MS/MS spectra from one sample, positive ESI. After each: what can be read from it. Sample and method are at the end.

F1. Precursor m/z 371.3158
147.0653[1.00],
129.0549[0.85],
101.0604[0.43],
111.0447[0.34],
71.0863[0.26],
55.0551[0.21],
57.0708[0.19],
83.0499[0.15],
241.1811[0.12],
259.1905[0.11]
[M+H]+ of Di(2-ethylhexyl) adipate (C22H42O4); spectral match. CCCCC(CC)COC(=O)CCCCC(=O)OCC(CC)CCCC. RT = 223 s.
Peak formulas, by exact mass: 259.1905 = C14H27O4+ (piece *OC(=O)CCCCC(=O)OCC(CC)CCCC) | 241.1811 = C14H25O3+ (piece *C(=O)CCCCC(=O)OCC(CC)CCCC) | 147.0653 = C6H11O4+ | 129.0549 = C6H9O3+ | 111.0447 = C6H7O2+ | 101.0604 = C5H9O2+ | 83.0499 = C5H7O+ | 71.0863 = C5H11+ | 57.0708 = C4H9+ (piece *CCCC) | 55.0551 = C4H7+

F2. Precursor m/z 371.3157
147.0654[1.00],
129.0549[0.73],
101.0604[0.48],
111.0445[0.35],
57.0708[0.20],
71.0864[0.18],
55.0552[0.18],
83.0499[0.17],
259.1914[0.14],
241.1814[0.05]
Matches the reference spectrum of Di(2-ethylhexyl) adipate. Formula C22H42O4, ion [M+H]+, structure CCCCC(CC)COC(=O)CCCCC(=O)OCC(CC)CCCC. RT = 226 s.
Peak formulas, by exact mass: 259.1914 = C14H27O4+ (piece *OC(=O)CCCCC(=O)OCC(CC)CCCC) | 241.1814 = C14H25O3+ (piece *C(=O)CCCCC(=O)OCC(CC)CCCC) | 147.0654 = C6H11O4+ | 129.0549 = C6H9O3+ | 111.0445 = C6H7O2+ | 101.0604 = C5H9O2+ | 83.0499 = C5H7O+ | 71.0864 = C5H11+ | 57.0708 = C4H9+ (piece *CCCC) | 55.0552 = C4H7+

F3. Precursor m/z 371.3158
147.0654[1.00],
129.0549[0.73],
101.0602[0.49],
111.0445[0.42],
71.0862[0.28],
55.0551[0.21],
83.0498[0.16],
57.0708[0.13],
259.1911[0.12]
Putatively Di(2-ethylhexyl) adipate (C22H42O4, [M+H]+): C(CC)CC(CC)COC(=O)CCCCC(=O)OCC(CC)CCCC. RT = 230 s.
Peak formulas, by exact mass: 259.1911 = C14H27O4+ (piece *OC(=O)CCCCC(=O)OCC(CC)CCCC) | 147.0654 = C6H11O4+ | 129.0549 = C6H9O3+ | 111.0445 = C6H7O2+ | 101.0602 = C5H9O2+ | 83.0498 = C5H7O+ | 71.0862 = C5H11+ | 57.0708 = C4H9+ (piece *CCCC) | 55.0551 = C4H7+

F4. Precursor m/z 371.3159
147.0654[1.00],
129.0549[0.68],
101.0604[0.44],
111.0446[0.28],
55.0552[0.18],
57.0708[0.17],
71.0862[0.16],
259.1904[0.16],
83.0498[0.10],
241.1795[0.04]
[M+H]+, C22H42O4, CCCCC(CC)COC(=O)CCCCC(=O)OCC(CC)CCCC, Di(2-ethylhexyl) adipate [level 2]. RT = 233 s.
Peak formulas, by exact mass: 259.1904 = C14H27O4+ (piece *OC(=O)CCCCC(=O)OCC(CC)CCCC) | 241.1795 = C14H25O3+ (piece *C(=O)CCCCC(=O)OCC(CC)CCCC) | 147.0654 = C6H11O4+ | 129.0549 = C6H9O3+ | 111.0446 = C6H7O2+ | 101.0604 = C5H9O2+ | 83.0498 = C5H7O+ | 71.0862 = C5H11+ | 57.0708 = C4H9+ (piece *CCCC) | 55.0552 = C4H7+

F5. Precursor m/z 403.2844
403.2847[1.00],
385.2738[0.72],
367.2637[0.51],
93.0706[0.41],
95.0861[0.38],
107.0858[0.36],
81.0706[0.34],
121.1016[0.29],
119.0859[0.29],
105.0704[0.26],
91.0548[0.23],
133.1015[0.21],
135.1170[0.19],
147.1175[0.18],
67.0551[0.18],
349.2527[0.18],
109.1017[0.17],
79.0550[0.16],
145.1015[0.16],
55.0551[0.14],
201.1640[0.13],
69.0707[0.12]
[M+H]+ of C25H38O4. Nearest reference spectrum terpestacin, O=C1C(=O)C2(C)CC=C(C)CCC=C(C)CCC(O)C(C)CCC2C1=C(C)CO; the fit is partial, so an isomer is as likely. Could also be CC1=CCC2(C)C(=O)C(O)=C(C(C)CO)C2CC=C(C)C(O)CCC(C)=CCC1. RT = 234 s.
Peak formulas, by exact mass: 403.2847 = C25H39O4+ (precursor) | 385.2738 = C25H37O3+ (loss of H2O) | 367.2637 = C25H35O2+ (loss of 2 H2O) | 147.1175 = C11H15+ | 145.1015 = C11H13+ | 135.1170 = C10H15+ | 133.1015 = C10H13+ | 121.1016 = C9H13+ | 119.0859 = C9H11+ | 109.1017 = C8H13+ | 107.0858 = C8H11+ | 105.0704 = C8H9+ | 95.0861 = C7H11+ | 93.0706 = C7H9+ | 91.0548 = C7H7+ | 81.0706 = C6H9+ | 79.0550 = C6H7+

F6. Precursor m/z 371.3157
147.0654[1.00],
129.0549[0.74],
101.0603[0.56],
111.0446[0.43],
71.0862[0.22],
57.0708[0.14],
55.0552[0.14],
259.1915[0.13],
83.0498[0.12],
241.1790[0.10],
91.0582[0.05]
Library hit: Di(2-ethylhexyl) adipate; C22H42O4; [M+H]+; CCCCC(CC)COC(=O)CCCCC(=O)OCC(CC)CCCC. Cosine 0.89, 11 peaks. RT = 237 s.
Peak formulas, by exact mass: 259.1915 = C14H27O4+ (piece *OC(=O)CCCCC(=O)OCC(CC)CCCC) | 147.0654 = C6H11O4+ | 129.0549 = C6H9O3+ | 111.0446 = C6H7O2+ | 101.0603 = C5H9O2+ | 83.0498 = C5H7O+ | 71.0862 = C5H11+ | 57.0708 = C4H9+ (piece *CCCC) | 55.0552 = C4H7+

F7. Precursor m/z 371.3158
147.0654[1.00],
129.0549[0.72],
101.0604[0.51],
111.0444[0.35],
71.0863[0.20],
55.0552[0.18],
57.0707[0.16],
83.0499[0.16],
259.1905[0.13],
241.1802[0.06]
Level 2: Di(2-ethylhexyl) adipate | C22H42O4 | [M+H]+ | CCC(CCCC)COC(=O)CCCCC(=O)OCC(CC)CCCC. RT = 240 s.
Peak formulas, by exact mass: 259.1905 = C14H27O4+ (piece *OC(=O)CCCCC(=O)OCC(CC)CCCC) | 241.1802 = C14H25O3+ (piece *C(=O)CCCCC(=O)OCC(CC)CCCC) | 147.0654 = C6H11O4+ | 129.0549 = C6H9O3+ | 111.0444 = C6H7O2+ | 101.0604 = C5H9O2+ | 83.0499 = C5H7O+ | 71.0863 = C5H11+ | 57.0707 = C4H9+ (piece *CCCC) | 55.0552 = C4H7+

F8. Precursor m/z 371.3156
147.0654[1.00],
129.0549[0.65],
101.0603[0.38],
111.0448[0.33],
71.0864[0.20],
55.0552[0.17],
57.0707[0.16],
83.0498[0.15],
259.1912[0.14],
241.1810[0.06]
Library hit: Di(2-ethylhexyl) adipate; C22H42O4; [M+H]+; CCCCC(CC)COC(=O)CCCCC(=O)OCC(CC)CCCC. RT = 245 s.
Peak formulas, by exact mass: 259.1912 = C14H27O4+ (piece *OC(=O)CCCCC(=O)OCC(CC)CCCC) | 241.1810 = C14H25O3+ (piece *C(=O)CCCCC(=O)OCC(CC)CCCC) | 147.0654 = C6H11O4+ | 129.0549 = C6H9O3+ | 111.0448 = C6H7O2+ | 101.0603 = C5H9O2+ | 83.0498 = C5H7O+ | 71.0864 = C5H11+ | 57.0707 = C4H9+ (piece *CCCC) | 55.0552 = C4H7+

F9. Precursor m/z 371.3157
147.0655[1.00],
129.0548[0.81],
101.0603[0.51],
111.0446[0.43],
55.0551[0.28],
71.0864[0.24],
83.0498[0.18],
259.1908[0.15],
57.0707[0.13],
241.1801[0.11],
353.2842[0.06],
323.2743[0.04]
[M+H]+, C22H42O4, CCCCC(CC)COC(=O)CCCCC(=O)OCC(CC)CCCC, Di(2-ethylhexyl) adipate [level 2] Regioisomers cannot be ruled out by MS2. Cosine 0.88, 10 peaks. RT = 247 s.
Peak formulas, by exact mass: 259.1908 = C14H27O4+ (piece *OC(=O)CCCCC(=O)OCC(CC)CCCC) | 241.1801 = C14H25O3+ (piece *C(=O)CCCCC(=O)OCC(CC)CCCC) | 147.0655 = C6H11O4+ | 129.0548 = C6H9O3+ | 111.0446 = C6H7O2+ | 101.0603 = C5H9O2+ | 83.0498 = C5H7O+ | 71.0864 = C5H11+ | 57.0707 = C4H9+ (piece *CCCC) | 55.0551 = C4H7+

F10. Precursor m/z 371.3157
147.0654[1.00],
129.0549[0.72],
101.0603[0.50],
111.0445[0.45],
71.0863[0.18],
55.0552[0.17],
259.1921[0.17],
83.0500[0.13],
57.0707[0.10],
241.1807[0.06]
Di(2-ethylhexyl) adipate, C22H42O4, [M+H]+, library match (level 2). SMILES CCCCC(CC)COC(=O)CCCCC(=O)OCC(CC)CCCC. Belongs to Fatty Acyls. RT = 249 s.
Peak formulas, by exact mass: 241.1807 = C14H25O3+ (piece *C(=O)CCCCC(=O)OCC(CC)CCCC) | 147.0654 = C6H11O4+ | 129.0549 = C6H9O3+ | 111.0445 = C6H7O2+ | 101.0603 = C5H9O2+ | 83.0500 = C5H7O+ | 71.0863 = C5H11+ | 57.0707 = C4H9+ (piece *CCCC) | 55.0552 = C4H7+

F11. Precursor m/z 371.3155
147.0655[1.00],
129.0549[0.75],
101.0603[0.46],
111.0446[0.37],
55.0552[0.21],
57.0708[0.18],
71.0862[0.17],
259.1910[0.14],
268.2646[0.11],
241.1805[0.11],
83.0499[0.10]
Neutral formula C22H42O4 ([M+H]+); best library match Di(2-ethylhexyl) adipate, SMILES C(CCC)C(CC)COC(=O)CCCCC(=O)OCC(CC)CCCC. (Lipids and lipid-like molecules > Fatty Acyls). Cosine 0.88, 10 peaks. RT = 254 s.
Peak formulas, by exact mass: 259.1910 = C14H27O4+ (piece *OC(=O)CCCCC(=O)OCC(CC)CCCC) | 241.1805 = C14H25O3+ (piece *C(=O)CCCCC(=O)OCC(CC)CCCC) | 147.0655 = C6H11O4+ | 129.0549 = C6H9O3+ | 111.0446 = C6H7O2+ | 101.0603 = C5H9O2+ | 83.0499 = C5H7O+ | 71.0862 = C5H11+ | 57.0708 = C4H9+ (piece *CCCC) | 55.0552 = C4H7+

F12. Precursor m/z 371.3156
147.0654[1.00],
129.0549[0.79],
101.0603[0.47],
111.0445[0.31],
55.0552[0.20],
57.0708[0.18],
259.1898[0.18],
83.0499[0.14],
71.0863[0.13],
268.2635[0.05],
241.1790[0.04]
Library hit: Di(2-ethylhexyl) adipate; C22H42O4; [M+H]+; CCC(CCCC)COC(=O)CCCCC(=O)OCC(CC)CCCC. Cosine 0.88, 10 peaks. RT = 257 s.
Peak formulas, by exact mass: 147.0654 = C6H11O4+ | 129.0549 = C6H9O3+ | 111.0445 = C6H7O2+ | 101.0603 = C5H9O2+ | 83.0499 = C5H7O+ | 71.0863 = C5H11+ | 57.0708 = C4H9+ (piece *CCCC) | 55.0552 = C4H7+

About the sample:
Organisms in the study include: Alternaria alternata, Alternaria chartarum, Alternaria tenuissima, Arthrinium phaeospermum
Mass spectrometer: Q Exactive Plus
Preparation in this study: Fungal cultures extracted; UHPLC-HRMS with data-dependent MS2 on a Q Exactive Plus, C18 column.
Method: UHPLC-HRMS ddMS2 C18 Q Exactive Plus
Data set: environmental fungi dataset 01
Tags: fungi, specialized metabolism, environmental strains
